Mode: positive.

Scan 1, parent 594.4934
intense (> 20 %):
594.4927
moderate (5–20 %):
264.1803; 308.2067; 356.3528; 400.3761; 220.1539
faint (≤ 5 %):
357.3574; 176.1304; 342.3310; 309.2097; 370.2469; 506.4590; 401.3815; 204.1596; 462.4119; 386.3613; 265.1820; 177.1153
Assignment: Unassigned. RT = 6.7 min

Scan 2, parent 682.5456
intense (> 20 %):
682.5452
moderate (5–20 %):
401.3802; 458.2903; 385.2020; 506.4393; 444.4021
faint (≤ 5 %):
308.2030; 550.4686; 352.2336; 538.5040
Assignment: No annotation. RT = 6.7 min

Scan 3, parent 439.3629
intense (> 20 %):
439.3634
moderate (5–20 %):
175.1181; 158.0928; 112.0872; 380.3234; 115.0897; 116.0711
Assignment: Likely formula C24H46N4O3 ([M+H]+, ion C24H47N4O3+). Class: Carboxylic acids and derivatives. (p = 0.93). RT = 6.9 min.
Fragment ions: 112.0872: C5H10N3+; 116.0711: C5H10NO2+; 158.0928: C6H12N3O2+; 175.1181: C6H15N4O2+; 439.3634: precursor

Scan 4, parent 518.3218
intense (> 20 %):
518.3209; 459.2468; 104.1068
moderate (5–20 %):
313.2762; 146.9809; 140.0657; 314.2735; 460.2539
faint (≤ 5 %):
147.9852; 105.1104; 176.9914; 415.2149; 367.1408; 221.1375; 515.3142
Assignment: Composition C24H50NNaO7P+; not identified further. Class: Glycerophospholipids. (p = 1.00). RT = 6.9 min.
Fragment ions: 104.1068: C5H14NO+; 146.9809: C2H5NaO4P+; 176.9914: C3H7NaO5P+; 459.2468: C21H41NaO7P+ loss of C3H9N; 518.3209: precursor

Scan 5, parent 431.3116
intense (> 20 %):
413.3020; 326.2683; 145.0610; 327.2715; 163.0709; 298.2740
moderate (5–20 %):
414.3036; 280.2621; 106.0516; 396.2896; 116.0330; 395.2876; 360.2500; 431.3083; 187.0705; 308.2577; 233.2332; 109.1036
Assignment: Likely formula C22H42N2O6 ([M+H]+, ion C22H43N2O6+). Class: Carboxylic acids and derivatives. (p = 0.99). RT = 7.0 min.
Structure candidates for C22H42N2O6 [M+H]+, most likely first: 0.46 N-3-hydroxy-13-methyl-hexadecanoyl glycyl-serine, CC(C)CCCCCCCCCCCC(O)CC(=O)NCC(=O)NC(CO)C(=O)O; 0.04 CCCCCCCCCCCCCCC(O)CC(=O)NCC(=O)NC(CO)C(=O)O (in silico); 0.50 other
Fragment ions: 106.0516: C6H6N2+•; 116.0330: C4H6NO3+; 145.0610: C5H9N2O3+; 163.0709: C5H11N2O4+; 187.0705: C7H11N2O4+; 280.2621: C18H34NO+ loss of C4H9NO5; 298.2740: C18H36NO2+ loss of C4H7NO4; 308.2577: C19H34NO2+ loss of C3H9NO4; 326.2683: C19H36NO3+ loss of C3H7NO3; 395.2876: C22H39N2O4+ loss of 2 H2O; 413.3020: C22H41N2O5+ loss of H2O; 431.3083: precursor

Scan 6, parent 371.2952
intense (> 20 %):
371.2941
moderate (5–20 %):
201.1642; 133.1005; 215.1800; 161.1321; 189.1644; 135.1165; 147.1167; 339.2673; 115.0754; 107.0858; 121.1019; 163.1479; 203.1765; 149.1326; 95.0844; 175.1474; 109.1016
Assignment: Composition C25H39O2+; not identified further. Class: Steroids and steroid derivatives. (p = 1.00). RT = 7.5 min.
Fragment ions: 95.0844: C7H11+; 107.0858: C8H11+; 109.1016: C8H13+; 115.0754: C6H11O2+; 121.1019: C9H13+; 133.1005: C10H13+; 135.1165: C10H15+; 147.1167: C11H15+; 149.1326: C11H17+; 161.1321: C12H17+; 163.1479: C12H19+; 175.1474: C13H19+ loss of C12H20O2; 189.1644: C14H21+ loss of C11H18O2; 201.1642: C15H21+ loss of C10H18O2; 215.1800: C16H23+ loss of C9H16O2; 339.2673: C24H35O+ loss of CH4O; 371.2941: precursor

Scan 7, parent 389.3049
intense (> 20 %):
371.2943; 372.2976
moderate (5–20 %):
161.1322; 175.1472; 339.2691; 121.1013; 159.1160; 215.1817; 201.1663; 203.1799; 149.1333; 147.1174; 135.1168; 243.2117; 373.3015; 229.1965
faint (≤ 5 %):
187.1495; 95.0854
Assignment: Composition C25H41O3+; not identified further. Class: Steroids and steroid derivatives. (p = 1.00). RT = 7.6 min.
Structure candidates, most likely first: 0.18 COC(=O)CCC(C)C1CCC2C3CC(O)C4CC(O)CCC4(C)C3CCC12C as [M+H-H2O]+; 0.08 COC(=O)CCC(C)C1CCC2C3CC=C4CC(O)CCC4(C)C3CCC12C as [M+H]+; 0.74 other
Fragment ions: 95.0854: C7H11+; 121.1013: C9H13+; 135.1168: C10H15+; 147.1174: C11H15+; 149.1333: C11H17+; 159.1160: C12H15+; 161.1322: C12H17+; 175.1472: C13H19+; 203.1799: C15H23+ loss of C10H18O3; 229.1965: C17H25+ loss of C8H16O3; 243.2117: C18H27+ loss of C7H14O3; 339.2691: C24H35O+ loss of CH6O2; 371.2943: C25H39O2+ loss of H2O

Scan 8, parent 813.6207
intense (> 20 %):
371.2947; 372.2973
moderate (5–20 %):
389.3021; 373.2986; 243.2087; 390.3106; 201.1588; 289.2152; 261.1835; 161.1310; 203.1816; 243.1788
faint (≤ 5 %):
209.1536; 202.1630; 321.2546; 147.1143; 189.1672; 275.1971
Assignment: C25H42O4, [2M+H]+, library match (level 2). SMILES COC(=O)CCC(C)C1CCC2C3C(O)CC4CC(O)CCC4(C)C3CCC12C. Class: Lipids and lipid-like molecules / Steroids and steroid derivatives. RT = 7.6 min.
Fragment ions: 209.1536: C13H21O2+; 261.1835: C17H25O2+; 289.2152: C19H29O2+; 371.2947: C25H39O2+; 389.3021: C25H41O3+; 390.3106: C25H42O3+•

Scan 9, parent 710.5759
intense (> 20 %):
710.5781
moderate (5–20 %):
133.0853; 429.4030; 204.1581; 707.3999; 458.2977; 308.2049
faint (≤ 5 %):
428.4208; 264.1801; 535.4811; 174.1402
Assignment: Unassigned. RT = 7.7 min

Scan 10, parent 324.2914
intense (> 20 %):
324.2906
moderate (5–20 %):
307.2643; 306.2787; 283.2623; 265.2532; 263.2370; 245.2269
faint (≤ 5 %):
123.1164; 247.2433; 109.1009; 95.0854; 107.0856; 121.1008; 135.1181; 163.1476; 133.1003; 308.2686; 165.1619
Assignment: Composition C20H38NO2+; not identified further. (p = 1.00). RT = 8.1 min.
Fragment ions: 95.0854: C7H11+; 107.0856: C8H11+; 109.1009: C8H13+; 121.1008: C9H13+; 123.1164: C9H15+; 133.1003: C10H13+ loss of C10H25NO2; 163.1476: C12H19+ loss of C8H19NO2; 245.2269: C18H29+ loss of C2H9NO2; 247.2433: C18H31+ loss of C2H7NO2; 263.2370: C18H31O+ loss of C2H7NO; 265.2532: C18H33O+ loss of C2H5NO; 283.2623: C18H35O2+ loss of C2H3N; 306.2787: C20H36NO+ loss of H2O; 307.2643: C20H35O2+ loss of NH3; 324.2906: precursor

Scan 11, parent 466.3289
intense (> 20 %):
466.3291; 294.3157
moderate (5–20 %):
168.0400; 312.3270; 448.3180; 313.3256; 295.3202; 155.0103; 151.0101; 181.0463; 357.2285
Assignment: Likely formula C23H48NO6P ([M+H]+, ion C23H49NO6P+). Class: Glycerophospholipids. (p = 0.92). RT = 8.1 min.
Structure candidates for C23H48NO6P [M+H]+, most likely first: 0.15 CCCCCCCCC=CCCCCCCCCNCCOP(=O)(O)OCC(O)CO (in silico); 0.85 other
Fragment ions: 155.0103: C3H8O5P+; 294.3157: C20H40N+ loss of C3H9O6P; 312.3270: C20H42NO+ loss of C3H7O5P; 448.3180: C23H47NO5P+ loss of H2O; 466.3291: precursor

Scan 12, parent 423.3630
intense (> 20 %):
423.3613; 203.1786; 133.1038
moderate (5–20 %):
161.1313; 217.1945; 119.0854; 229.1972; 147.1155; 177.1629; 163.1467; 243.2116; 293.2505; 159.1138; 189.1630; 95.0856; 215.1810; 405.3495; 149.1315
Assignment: Composition C30H47O+; not identified further. Class: Prenol lipids. (p = 0.97). RT = 8.2 min.
Fragment ions: 95.0856: C7H11+; 119.0854: C9H11+; 149.1315: C11H17+; 161.1313: C12H17+; 177.1629: C13H21+; 189.1630: C14H21+; 203.1786: C15H23+; 215.1810: C16H23+; 217.1945: C16H25+; 243.2116: C18H27+ loss of C12H20O; 405.3495: C30H45+ loss of H2O; 423.3613: precursor

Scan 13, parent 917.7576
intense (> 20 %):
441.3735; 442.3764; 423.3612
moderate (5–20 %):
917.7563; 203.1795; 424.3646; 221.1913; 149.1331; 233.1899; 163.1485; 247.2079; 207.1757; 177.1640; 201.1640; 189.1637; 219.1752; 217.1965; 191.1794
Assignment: Composition C60H101O6+; not identified further. Class: Prenol lipids. (p = 0.97). RT = 8.2 min.
Fragment ions: 149.1331: C11H17+; 163.1485: C12H19+; 177.1640: C13H21+; 189.1637: C14H21+; 191.1794: C14H23+; 201.1640: C15H21+; 203.1795: C15H23+; 207.1757: C14H23O+; 217.1965: C16H25+; 219.1752: C15H23O+; 221.1913: C15H25O+; 233.1899: C16H25O+; 423.3612: C30H47O+; 441.3735: C30H49O2+; 917.7563: precursor

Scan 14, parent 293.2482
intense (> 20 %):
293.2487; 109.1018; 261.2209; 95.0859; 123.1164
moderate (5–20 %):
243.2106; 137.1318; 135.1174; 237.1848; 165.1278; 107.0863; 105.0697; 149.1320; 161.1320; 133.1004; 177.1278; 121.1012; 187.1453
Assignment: Composition C19H33O2+; not identified further. (p = 1.00). RT = 8.4 min.
Fragment ions: 95.0859: C7H11+ loss of C12H22O2; 105.0697: C8H9+ loss of C11H24O2; 107.0863: C8H11+ loss of C11H22O2; 109.1018: C8H13+ loss of C11H20O2; 121.1012: C9H13+ loss of C10H20O2; 123.1164: C9H15+ loss of C10H18O2; 133.1004: C10H13+ loss of C9H20O2; 135.1174: C10H15+ loss of C9H18O2; 137.1318: C10H17+ loss of C9H16O2; 149.1320: C11H17+ loss of C8H16O2; 161.1320: C12H17+ loss of C7H16O2; 165.1278: C11H17O+ loss of C8H16O; 177.1278: C12H17O+ loss of C7H16O; 237.1848: C15H25O2+ loss of C4H8; 243.2106: C18H27+ loss of CH6O2; 261.2209: C18H29O+ loss of CH4O; 293.2487: precursor

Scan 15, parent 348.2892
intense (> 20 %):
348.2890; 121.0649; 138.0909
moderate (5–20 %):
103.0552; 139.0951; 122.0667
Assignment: Composition C22H38NO2+; not identified further. Class: Phenols. (p = 0.99). RT = 8.6 min.
Fragment ions: 103.0552: C8H7+; 121.0649: C8H9O+; 138.0909: C8H12NO+; 348.2890: precursor

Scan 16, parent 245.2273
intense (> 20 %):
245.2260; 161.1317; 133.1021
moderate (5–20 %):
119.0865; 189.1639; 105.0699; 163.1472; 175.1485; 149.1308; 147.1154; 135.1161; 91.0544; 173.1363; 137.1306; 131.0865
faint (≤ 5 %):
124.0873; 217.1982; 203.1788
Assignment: Composition C18H29+; not identified further. May be an in-source fragment. (p = 1.00). RT = 9.0 min.
Fragment ions: 91.0544: C7H7+ loss of C11H22; 105.0699: C8H9+ loss of C10H20; 119.0865: C9H11+ loss of C9H18; 131.0865: C10H11+ loss of C8H18; 133.1021: C10H13+ loss of C8H16; 135.1161: C10H15+ loss of C8H14; 161.1317: C12H17+ loss of C6H12; 163.1472: C12H19+ loss of C6H10; 175.1485: C13H19+ loss of C5H10; 189.1639: C14H21+ loss of C4H8; 203.1788: C15H23+ loss of C3H6; 245.2260: precursor

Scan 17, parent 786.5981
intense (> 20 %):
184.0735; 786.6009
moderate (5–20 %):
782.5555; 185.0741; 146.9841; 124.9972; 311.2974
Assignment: Composition C44H85NO8P+; not identified further. Class: Glycerophospholipids. (p = 1.00). RT = 9.3 min.
Fragment ions: 146.9841: C4H4O4P+; 184.0735: C5H15NO4P+; 786.6009: precursor

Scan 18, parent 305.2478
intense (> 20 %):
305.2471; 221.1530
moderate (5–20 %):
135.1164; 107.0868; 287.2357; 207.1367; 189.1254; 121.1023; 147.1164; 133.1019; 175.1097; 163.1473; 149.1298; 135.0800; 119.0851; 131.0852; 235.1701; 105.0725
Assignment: Composition C20H33O2+; not identified further. (p = 1.00). RT = 9.4 min.
Fragment ions: 119.0851: C9H11+ loss of C11H22O2; 121.1023: C9H13+ loss of C11H20O2; 131.0852: C10H11+ loss of C10H22O2; 133.1019: C10H13+ loss of C10H20O2; 135.0800: C9H11O+ loss of C11H22O; 135.1164: C10H15+ loss of C10H18O2; 147.1164: C11H15+ loss of C9H18O2; 163.1473: C12H19+ loss of C8H14O2; 207.1367: C13H19O2+ loss of C7H14; 221.1530: C14H21O2+ loss of C6H12; 235.1701: C15H23O2+ loss of C5H10; 287.2357: C20H31O+ loss of H2O; 305.2471: precursor

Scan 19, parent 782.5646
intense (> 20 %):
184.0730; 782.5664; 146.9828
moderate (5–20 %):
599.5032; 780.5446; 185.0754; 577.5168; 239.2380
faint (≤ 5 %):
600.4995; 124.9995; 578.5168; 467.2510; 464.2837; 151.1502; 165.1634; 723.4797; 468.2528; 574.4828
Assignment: Composition C42H82NNaO8P+; not identified further. Class: Glycerophospholipids. (p = 0.97). RT = 10.0 min.
Fragment ions: 146.9828: C2H5NaO4P+; 239.2380: C16H31O+; 782.5664: precursor

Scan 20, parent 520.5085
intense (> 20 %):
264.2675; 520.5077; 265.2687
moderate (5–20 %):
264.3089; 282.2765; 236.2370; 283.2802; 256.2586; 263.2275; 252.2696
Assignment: Composition C34H66NO2+; not identified further. Class: Sphingolipids. (p = 1.00). RT = 10.0 min.
Fragment ions: 236.2370: C16H30N+; 252.2696: C17H34N+; 264.2675: C18H34N+; 520.5077: precursor

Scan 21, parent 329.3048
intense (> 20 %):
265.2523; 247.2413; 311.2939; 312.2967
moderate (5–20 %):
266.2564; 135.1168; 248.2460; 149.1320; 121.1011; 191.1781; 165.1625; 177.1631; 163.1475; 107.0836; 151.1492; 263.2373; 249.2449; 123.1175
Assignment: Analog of Methyl 12-hydroxyoctadecanoate (CCCCCCC(O)CCCCCCCCCCC(=O)OC); mass difference +14.0157, +CH2. Ion C20H41O3+, neutral C20H40O3. Reads as one more CH2 (methylated form or homolog). The scaffold is a hypothesis. RT = 10.0 min.
Fragment ions: 121.1011: C9H13+; 123.1175: C9H15+; 135.1168: C10H15+ loss of C10H26O3; 149.1320: C11H17+ loss of C9H24O3; 151.1492: C11H19+ loss of C9H22O3; 163.1475: C12H19+ loss of C8H22O3; 165.1625: C12H21+ loss of C8H20O3; 177.1631: C13H21+ loss of C7H20O3; 247.2413: C18H31+ loss of C2H10O3; 265.2523: C18H33O+ loss of C2H8O2; 311.2939: C20H39O2+ loss of H2O

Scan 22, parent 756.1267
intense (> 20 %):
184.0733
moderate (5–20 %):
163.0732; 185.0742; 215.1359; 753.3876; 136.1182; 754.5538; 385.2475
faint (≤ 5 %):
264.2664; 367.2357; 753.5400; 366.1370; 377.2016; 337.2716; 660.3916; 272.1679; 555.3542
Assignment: No annotation. RT = 10.4 min

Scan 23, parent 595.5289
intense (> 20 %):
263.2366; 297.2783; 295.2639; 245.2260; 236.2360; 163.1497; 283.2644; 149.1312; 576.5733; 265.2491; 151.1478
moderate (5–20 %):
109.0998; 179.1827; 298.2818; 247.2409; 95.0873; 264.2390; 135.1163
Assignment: Likely formula C37H70O5 ([M+H]+, ion C37H71O5+). Class: Fatty Acyls. (p = 0.93). RT = 10.6 min.
Fragment ions: 135.1163: C10H15+; 151.1478: C11H19+; 245.2260: C18H29+; 247.2409: C18H31+; 263.2366: C18H31O+; 283.2644: C18H35O2+; 295.2639: C19H35O2+; 297.2783: C19H37O2+

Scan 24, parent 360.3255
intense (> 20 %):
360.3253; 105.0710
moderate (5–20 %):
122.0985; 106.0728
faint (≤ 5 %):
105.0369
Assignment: Composition C24H42NO+; not identified further. Class: Fatty Acyls. (p = 1.00). RT = 10.7 min.
Fragment ions: 105.0710: C8H9+; 360.3253: precursor

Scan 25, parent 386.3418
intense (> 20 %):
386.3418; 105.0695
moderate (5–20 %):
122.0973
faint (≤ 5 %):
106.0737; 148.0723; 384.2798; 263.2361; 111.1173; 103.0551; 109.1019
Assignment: Likely formula C26H43NO ([M+H]+, ion C26H44NO+). (p = 0.90). RT = 10.8 min.
Fragment ions: 103.0551: C8H7+; 105.0695: C8H9+; 109.1019: C8H13+; 111.1173: C8H15+; 122.0973: C8H12N+; 263.2361: C18H31O+ loss of C8H13N; 386.3418: precursor

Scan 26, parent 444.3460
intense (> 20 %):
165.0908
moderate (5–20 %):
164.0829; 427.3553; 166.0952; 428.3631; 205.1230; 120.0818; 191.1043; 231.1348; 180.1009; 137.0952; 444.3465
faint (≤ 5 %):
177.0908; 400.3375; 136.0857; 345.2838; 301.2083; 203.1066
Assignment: Not annotated. RT = 10.8 min

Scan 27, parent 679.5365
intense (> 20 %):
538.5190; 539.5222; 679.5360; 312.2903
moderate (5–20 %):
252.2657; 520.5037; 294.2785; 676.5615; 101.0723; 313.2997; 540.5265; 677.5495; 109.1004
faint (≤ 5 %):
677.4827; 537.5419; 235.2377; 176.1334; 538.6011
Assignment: Likely formula C36H75N2O7P ([M+H]+, ion C36H76N2O7P+). Class: Organic phosphoric acids and derivatives. (p = 0.94). RT = 10.9 min.
Fragment ions: 109.1004: C8H13+; 294.2785: C19H36NO+; 312.2903: C19H38NO2+; 538.5190: C34H68NO3+ loss of C2H8NO4P; 679.5360: precursor

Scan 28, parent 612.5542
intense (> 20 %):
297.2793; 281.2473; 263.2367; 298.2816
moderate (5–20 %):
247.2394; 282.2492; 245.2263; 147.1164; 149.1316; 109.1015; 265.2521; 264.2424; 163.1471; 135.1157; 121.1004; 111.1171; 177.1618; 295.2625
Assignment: Likely formula C37H70O5 ([M+NH4]+, ion C37H74NO5+). Class: Fatty Acyls. (p = 0.92). RT = 10.9 min.
Fragment ions: 109.1015: C8H13+; 111.1171: C8H15+; 121.1004: C9H13+; 135.1157: C10H15+; 147.1164: C11H15+; 149.1316: C11H17+; 163.1471: C12H19+; 245.2263: C18H29+; 263.2367: C18H31O+; 265.2521: C18H33O+; 281.2473: C18H33O2+; 295.2625: C19H35O2+; 297.2793: C19H37O2+

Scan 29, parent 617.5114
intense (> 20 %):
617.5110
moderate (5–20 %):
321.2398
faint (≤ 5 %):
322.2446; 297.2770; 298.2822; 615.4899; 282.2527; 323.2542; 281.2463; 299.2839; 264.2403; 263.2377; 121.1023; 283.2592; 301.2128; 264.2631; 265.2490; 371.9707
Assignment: Likely formula C37H70O5 ([M+Na]+, ion C37H70NaO5+). (p = 0.91). RT = 10.9 min.
Fragment ions: 121.1023: C9H13+; 263.2377: C18H31O+; 265.2490: C16H34NaO+; 297.2770: C19H37O2+; 301.2128: C18H30NaO2+; 321.2398: C18H34NaO3+; 323.2542: C18H36NaO3+; 617.5110: precursor

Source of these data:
Species: Homo sapiens
Acquired on: maXis
Study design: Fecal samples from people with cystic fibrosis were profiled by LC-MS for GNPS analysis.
Clinical group: cystic fibrosis
Material: feces
Dataset: CF Fecal study
MassIVE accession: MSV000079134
